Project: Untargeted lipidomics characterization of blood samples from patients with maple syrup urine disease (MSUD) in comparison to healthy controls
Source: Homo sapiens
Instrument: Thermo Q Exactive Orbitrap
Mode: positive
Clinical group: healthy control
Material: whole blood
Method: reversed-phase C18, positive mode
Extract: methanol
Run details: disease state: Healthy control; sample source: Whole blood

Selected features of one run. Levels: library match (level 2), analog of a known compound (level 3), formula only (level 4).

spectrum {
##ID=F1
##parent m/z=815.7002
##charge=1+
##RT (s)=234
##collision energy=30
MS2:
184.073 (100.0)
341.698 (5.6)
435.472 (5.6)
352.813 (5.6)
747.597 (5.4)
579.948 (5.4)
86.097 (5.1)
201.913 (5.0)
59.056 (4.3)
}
[M+H]+ of SM 42:1;O2, C47H95N2O6P (rule-based lipid annotation).
Assigned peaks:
435.472: C29H59N2+
86.097: C5H12N+

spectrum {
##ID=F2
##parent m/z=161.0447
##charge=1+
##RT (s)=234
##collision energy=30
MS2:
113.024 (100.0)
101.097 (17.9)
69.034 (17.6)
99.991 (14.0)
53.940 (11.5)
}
Ion formula C6H9O5+; adduct and structure open. (p = 0.94).
Assigned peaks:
113.024: C5H5O3+ (CH4O2 lost)
69.034: C4H5O+ (C2H4O4 lost)

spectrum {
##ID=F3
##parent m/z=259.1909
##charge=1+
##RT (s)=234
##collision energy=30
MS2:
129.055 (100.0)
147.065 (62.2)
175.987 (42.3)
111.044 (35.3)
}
C14H27O4+; most likely C14H26O4 as [M+H]+. No structure assigned. (p = 0.98).
Assigned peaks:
147.065: C6H11O4+ (C8H16 lost)
129.055: C6H9O3+ (C8H18O lost)
111.044: C6H7O2+ (C8H20O2 lost)
Ranked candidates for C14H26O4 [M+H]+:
Diisobutyl adipate, CC(C)COC(=O)CCCCC(=O)OCC(C)C 0.16
dibutyladipate, CCCCOC(=O)CCCCC(=O)OCCCC 0.10
Mono(2-ethylhexyl) adipate, CCCCC(CC)COC(=O)CCCCC(=O)O 0.07
not listed 0.67

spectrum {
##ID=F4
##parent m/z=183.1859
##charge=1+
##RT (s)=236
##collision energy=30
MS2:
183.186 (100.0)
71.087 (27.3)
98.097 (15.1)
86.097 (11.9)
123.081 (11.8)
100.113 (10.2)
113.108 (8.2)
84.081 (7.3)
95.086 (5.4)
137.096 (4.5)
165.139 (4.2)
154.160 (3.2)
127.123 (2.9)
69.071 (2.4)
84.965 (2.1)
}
Ion formula C11H23N2+; adduct and structure open. (p = 0.95).
Assigned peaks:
183.186: precursor
154.160: C10H20N+ (CH3N lost)
127.123: C7H15N2+ (C4H8 lost)
113.108: C6H13N2+ (C5H10 lost)
100.113: C6H14N+ (C5H9N lost)
98.097: C6H12N+ (C5H11N lost)
95.086: C7H11+ (C4H12N2 lost)
86.097: C5H12N+ (C6H11N lost)
84.081: C5H10N+ (C6H13N lost)
71.087: C5H11+ (C6H12N2 lost)
69.071: C5H9+ (C6H14N2 lost)
Ranked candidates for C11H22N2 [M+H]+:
N,N'-dipentylmethanediimine, CCCCCN=C=NCCCCC 0.10
not listed 0.90

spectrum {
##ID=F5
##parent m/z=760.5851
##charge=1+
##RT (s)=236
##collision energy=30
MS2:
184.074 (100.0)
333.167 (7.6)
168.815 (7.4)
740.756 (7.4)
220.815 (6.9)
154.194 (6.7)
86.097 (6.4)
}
Fragments are those of a phosphatidylcholine. Mass fits PC 34:1, C42H82NO8P, as [M+H]+.
Assigned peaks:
184.074: C5H15NO4P+
86.097: C5H12N+

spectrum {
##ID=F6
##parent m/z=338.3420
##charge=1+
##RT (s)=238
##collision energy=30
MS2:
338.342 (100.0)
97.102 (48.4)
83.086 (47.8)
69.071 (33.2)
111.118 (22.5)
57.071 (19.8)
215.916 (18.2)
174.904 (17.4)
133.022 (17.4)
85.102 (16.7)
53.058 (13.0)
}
Ion formula C22H44NO+; adduct and structure open. (p = 0.97).
Assigned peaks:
338.342: precursor
111.118: C8H15+
97.102: C7H13+
85.102: C6H13+
83.086: C6H11+
69.071: C5H9+
57.071: C4H9+

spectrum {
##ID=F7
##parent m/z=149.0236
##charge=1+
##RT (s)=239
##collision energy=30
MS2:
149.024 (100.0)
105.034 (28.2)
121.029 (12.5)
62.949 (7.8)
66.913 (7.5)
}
Ion formula C8H5O3+; adduct and structure open. May be an in-source fragment. (p = 0.98).
Assigned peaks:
149.024: precursor
121.029: C7H5O2+ (CO lost)
105.034: C7H5O+ (CO2 lost)

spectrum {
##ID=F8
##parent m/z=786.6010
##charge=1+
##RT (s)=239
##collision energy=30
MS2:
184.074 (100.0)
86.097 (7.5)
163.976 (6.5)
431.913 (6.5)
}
Ion formula C44H85NO8P+; adduct and structure open. Class: Glycerophospholipids. (p = 1.00).
Assigned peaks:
184.074: C5H15NO4P+
163.976: C3H3NO5P+
86.097: C5H12N+

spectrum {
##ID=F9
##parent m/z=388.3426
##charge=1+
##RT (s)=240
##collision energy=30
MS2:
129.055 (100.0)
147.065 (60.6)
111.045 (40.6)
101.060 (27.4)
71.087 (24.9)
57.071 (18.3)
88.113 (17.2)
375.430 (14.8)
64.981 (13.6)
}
Best structure, with high confidence: Di(2-ethylhexyl) adipate, CCCCC(CC)COC(=O)CCCCC(=O)OCC(CC)CCCC (C22H42O4, [M+NH4]+). Class: Fatty Acyls. (p = 0.92).
Assigned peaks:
147.065: C6H11O4+
129.055: C6H9O3+
111.045: C6H7O2+
101.060: C5H9O2+
71.087: C5H11+
57.071: C4H9+ from *CCCC
Ranked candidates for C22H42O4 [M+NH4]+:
Di(2-ethylhexyl) adipate, CCCCC(CC)COC(=O)CCCCC(=O)OCC(CC)CCCC 0.92
not listed 0.08

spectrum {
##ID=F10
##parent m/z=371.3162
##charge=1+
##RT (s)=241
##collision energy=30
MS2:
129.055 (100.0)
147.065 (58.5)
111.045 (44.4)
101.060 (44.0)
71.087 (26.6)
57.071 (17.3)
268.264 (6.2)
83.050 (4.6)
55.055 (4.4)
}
Putatively Di(2-ethylhexyl) adipate (C22H42O4, [M+H]+): CCCCC(CC)COC(=O)CCCCC(=O)OCC(CC)CCCC. Compound class: Lipids and lipid-like molecules / Fatty Acyls.
Assigned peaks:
147.065: C6H11O4+
129.055: C6H9O3+
111.045: C6H7O2+
101.060: C5H9O2+
83.050: C5H7O+
71.087: C5H11+
57.071: C4H9+ from *CCCC
55.055: C4H7+

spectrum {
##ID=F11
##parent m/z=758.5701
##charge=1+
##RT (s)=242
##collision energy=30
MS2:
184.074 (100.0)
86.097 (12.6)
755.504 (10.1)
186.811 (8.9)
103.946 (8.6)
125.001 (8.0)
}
Fragments are those of a phosphatidylcholine. Mass fits PC 34:2, C42H80NO8P, as [M+H]+.
Assigned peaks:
184.074: C5H15NO4P+
125.001: C2H6O4P+
86.097: C5H12N+

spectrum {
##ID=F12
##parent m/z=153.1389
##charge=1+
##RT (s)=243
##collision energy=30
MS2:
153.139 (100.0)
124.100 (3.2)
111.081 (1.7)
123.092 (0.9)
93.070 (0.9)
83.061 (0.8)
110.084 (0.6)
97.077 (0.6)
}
Ion formula C9H17N2+; adduct and structure open. (p = 0.97).
Assigned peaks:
153.139: precursor
123.092: C7H11N2+ (C2H6 lost)
97.077: C5H9N2+ (C4H8 lost)
93.070: C7H9+ (C2H8N2 lost)
83.061: C4H7N2+ (C5H10 lost)

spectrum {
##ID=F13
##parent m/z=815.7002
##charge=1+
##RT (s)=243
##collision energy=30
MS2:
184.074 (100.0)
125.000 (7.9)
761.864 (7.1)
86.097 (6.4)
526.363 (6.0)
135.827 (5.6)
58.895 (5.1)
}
Lipid: SM 42:1;O2 (C47H95N2O6P, [M+H]+).
Assigned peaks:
184.074: C5H15NO4P+
125.000: C2H6O4P+
86.097: C5H12N+

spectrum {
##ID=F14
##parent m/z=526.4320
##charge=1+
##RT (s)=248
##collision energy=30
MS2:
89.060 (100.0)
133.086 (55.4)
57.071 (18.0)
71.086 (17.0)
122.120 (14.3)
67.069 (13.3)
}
C27H60NO8+; most likely C27H56O8 as [M+NH4]+. No structure assigned. Class: Organooxygen compounds. (p = 0.95).
Assigned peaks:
71.086: C5H11+
57.071: C4H9+
Ranked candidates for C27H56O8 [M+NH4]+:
CCCCCCCCCCCCCOCCOCCOCCOCCOCCOCCOCCO 0.62
CC(C)CCCCCCCCCCOCCOCCOCCOCCOCCOCCOCCO 0.04
not listed 0.34

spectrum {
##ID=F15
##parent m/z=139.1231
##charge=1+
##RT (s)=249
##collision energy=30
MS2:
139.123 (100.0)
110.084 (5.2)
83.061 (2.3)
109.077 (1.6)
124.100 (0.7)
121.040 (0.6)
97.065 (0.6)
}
C8H15N2+; most likely C8H14N2 as [M+H]+. No structure assigned. (p = 0.80).
Assigned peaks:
139.123: precursor
109.077: C6H9N2+ (C2H6 lost)
83.061: C4H7N2+ (C4H8 lost)

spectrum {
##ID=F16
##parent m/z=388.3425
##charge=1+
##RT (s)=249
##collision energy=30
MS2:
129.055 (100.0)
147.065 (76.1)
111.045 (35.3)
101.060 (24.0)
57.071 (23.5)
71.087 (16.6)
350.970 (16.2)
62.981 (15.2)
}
Best structure, with high confidence: Di(2-ethylhexyl) adipate, CCCCC(CC)COC(=O)CCCCC(=O)OCC(CC)CCCC (C22H42O4, [M+NH4]+). Class: Fatty Acyls. (p = 0.93).
Assigned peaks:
129.055: C6H9O3+
111.045: C6H7O2+
101.060: C5H9O2+
71.087: C5H11+
57.071: C4H9+ from *CCCC
Ranked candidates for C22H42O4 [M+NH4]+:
Di(2-ethylhexyl) adipate, CCCCC(CC)COC(=O)CCCCC(=O)OCC(CC)CCCC 0.93
not listed 0.07

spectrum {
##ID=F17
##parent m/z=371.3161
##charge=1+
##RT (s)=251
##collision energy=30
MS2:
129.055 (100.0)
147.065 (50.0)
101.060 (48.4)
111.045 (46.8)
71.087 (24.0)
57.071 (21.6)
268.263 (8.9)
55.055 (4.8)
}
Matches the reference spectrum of Di(2-ethylhexyl) adipate. Formula C22H42O4, ion [M+H]+, structure CCCCC(CC)COC(=O)CCCCC(=O)OCC(CC)CCCC.
Assigned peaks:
147.065: C6H11O4+
129.055: C6H9O3+
111.045: C6H7O2+
101.060: C5H9O2+
71.087: C5H11+
57.071: C4H9+ from *CCCC
55.055: C4H7+

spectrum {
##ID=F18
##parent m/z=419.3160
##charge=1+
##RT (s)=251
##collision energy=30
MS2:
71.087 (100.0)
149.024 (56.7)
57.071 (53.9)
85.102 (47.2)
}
Formula only (level 4): ion C26H43O4+; adduct uncertain.
Assigned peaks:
149.024: C8H5O3+
85.102: C6H13+
71.087: C5H11+
57.071: C4H9+
